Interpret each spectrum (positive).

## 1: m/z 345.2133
86.0962 100 C5H12N+
136.0756 27 C8H10NO+
84.0807 14 C5H10N+
157.1336 14 C8H17N2O+
115.0865 12 C5H11N2O+
70.0649 12 C4H8N+
72.0806 11 C4H10N+
203.1391 9 C9H19N2O3+
143.0808 6 C6H11N2O2+
185.1282 5 C9H17N2O2+
84.0443 5 C4H6NO+
78.0235 5
111.9380 4
116.0704 4
229.1548 4
60.9944 3
Best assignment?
C15H29N4O5+; most likely C15H28N4O5 as [M+H]+. No structure assigned. Class: Polypeptides. RT 2.3 min.
Structure candidates for C15H28N4O5 [M+H]+, most likely first: 0.13 CC(C)CC(NC(=O)C(C)NC(=O)C(C)N)C(=O)NC(C)C(=O)O (in silico); 0.07 CCC(C)C(NC(=O)C(C)NC(=O)C(C)N)C(=O)NC(C)C(=O)O (in silico); 0.80 not listed

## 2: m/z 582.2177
167.0816 100 C8H11N2O2+
484.2405 68 C21H34N5O8+
195.0764 51 C9H11N2O3+
344.1819 32
324.1195 22
227.1029 17 C10H15N2O4+
210.1240 17 C10H16N3O2+
367.1610 13 C16H23N4O6+
199.1077 10 C9H15N2O3+
441.1992 10 C17H34N2O9P+
296.1248 6
229.1183 6 C10H17N2O4+
339.1672 5 C13H28N2O6P+
423.1886 5
238.1187 5 C11H16N3O3+
193.0970 3
385.1706 3
What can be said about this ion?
C21H37N5O12P+; most likely C21H36N5O12P as [M+H]+. No structure assigned. RT 2.3 min.

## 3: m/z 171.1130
72.0810 100 C4H10N+
72.0447 46 C3H6NO+
55.0545 34 C4H7+
98.0969 30 C6H12N+
84.0448 17 C4H6NO+
89.0714 14 C3H9N2O+
78.9973 11
100.0762 9 C5H10NO+
86.0968 7 C5H12N+
83.0859 6 C6H11+
126.0923 5
97.0084 5
57.0701 5 C4H9+
70.0652 4 C4H8N+
69.0701 4 C5H9+
143.1185 4 C7H15N2O+
81.0702 4
84.0812 4
What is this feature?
Ion formula C8H15N2O2+; adduct and structure open. RT 2.3 min.

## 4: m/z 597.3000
597.2993 100 C25H41N8O9+ (precursor)
370.1718 76 C15H24N5O6+
482.2716 44 C21H36N7O6+
273.1194 36
237.1345 32 C11H17N4O2+
212.1391 18 C10H18N3O2+
255.1452 16 C11H19N4O3+
183.1126 15 C9H15N2O2+
140.0815 13 C6H10N3O+
464.2604 10
113.0704 9 C5H9N2O+
115.0860 9 C5H11N2O+
311.1794 8
254.1611 8 C11H20N5O2+
387.1997 7
112.0863 6 C5H10N3+
328.1487 6
213.1239 5 C10H17N2O3+
Identity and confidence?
Ion formula C25H41N8O9+; adduct and structure open. Another ion of the same compound would help confirm this. RT 2.3 min.

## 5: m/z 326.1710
70.0648 100 C4H8N+
213.1235 41 C10H17N2O3+
116.0703 21 C5H10NO2+
211.1444 8 C11H19N2O2+
86.0961 3
84.0805 3
183.1496 3
What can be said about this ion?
C15H24N3O5+; most likely C15H23N3O5 as [M+H]+. No structure assigned. RT 2.4 min.

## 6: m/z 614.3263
614.3259 100 C25H44N9O9+ (precursor)
370.1714 79 C15H24N5O6+
200.1388 39 C9H18N3O2+
273.1193 35 C10H17N4O5+
183.1123 32 C9H15N2O2+
254.1608 25 C11H20N5O2+
387.1986 24 C15H27N6O6+
237.1344 22 C11H17N4O2+
499.2984 21 C21H39N8O6+
481.2885 16 C21H37N8O5+
182.1284 15 C9H16N3O+
212.1393 13 C10H18N3O2+
210.1233 12 C10H16N3O2+
255.1451 11 C11H19N4O3+
596.3171 11
140.0817 10 C6H10N3O+
272.1722 10 C11H22N5O3+
115.0861 8 C5H11N2O+
What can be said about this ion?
C25H44N9O9+; most likely C25H43N9O9 as [M+H]+. No structure assigned. RT 2.4 min.

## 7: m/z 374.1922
126.0911 100 C7H12NO+
84.0805 82 C5H10N+
144.0655 77 C6H10NO3+
189.1234 25 C8H17N2O3+
84.0441 19 C4H6NO+
86.0961 16 C5H12N+
255.1342 14 C12H19N2O4+
314.1725 6
203.1029 5 C8H15N2O4+
186.0762 4 C8H12NO4+
70.0649 4
116.0704 4
156.1385 3
143.0813 3
Annotation?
Tentative composition C16H28N3O7+. Class: Carboxylic acids and derivatives. RT 2.4 min.
Structure candidates for C16H27N3O7 [M+H]+, most likely first: 0.07 CC(=O)NCCCCC(NC(C)=O)C(=O)NC(C)C(=O)OC(C)C(=O)O; 0.06 CC(C)CC(NC(=O)C1OC1C(=O)O)C(=O)NCCCCC(N)C(=O)O; 0.87 not listed

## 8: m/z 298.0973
136.0618 100 C5H6N5+ protonated adenine
136.0754 21 C8H10NO+
61.0104 21 C2H5S+
84.0806 19 C5H10N+
70.0650 18 C4H8N+
97.0287 8 C5H5O2+
198.0381 8
75.0264 8 C3H7S+
84.0439 7 C4H6NO+
72.0806 7 C4H10N+
276.1429 6
115.0848 6
86.0967 6 C5H12N+
286.2594 6
107.0386 6
What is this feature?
[M+H]+ of C11H15N5O3S: 5'-methylthioadenosine, CSCC1OC(n2cnc3c(N)ncnc32)C(O)C1O. Class: 5'-deoxyribonucleosides. RT 2.5 min.
Structure candidates for C11H15N5O3S [M+H]+, most likely first: 0.92 5'-methylthioadenosine, CSCC1OC(n2cnc3c(N)ncnc32)C(O)C1O; 0.08 not listed

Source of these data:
Organism or sample type: Amycolatopsis japonicum
Mass spectrometer: Orbitrap ID-X
Preparation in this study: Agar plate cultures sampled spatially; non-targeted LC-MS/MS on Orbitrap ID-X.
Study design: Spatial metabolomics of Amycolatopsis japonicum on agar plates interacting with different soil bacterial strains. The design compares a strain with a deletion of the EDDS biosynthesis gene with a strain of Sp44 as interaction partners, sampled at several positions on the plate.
Setting: agar plate
Genotype: EDDS gene deletion mutant
Title: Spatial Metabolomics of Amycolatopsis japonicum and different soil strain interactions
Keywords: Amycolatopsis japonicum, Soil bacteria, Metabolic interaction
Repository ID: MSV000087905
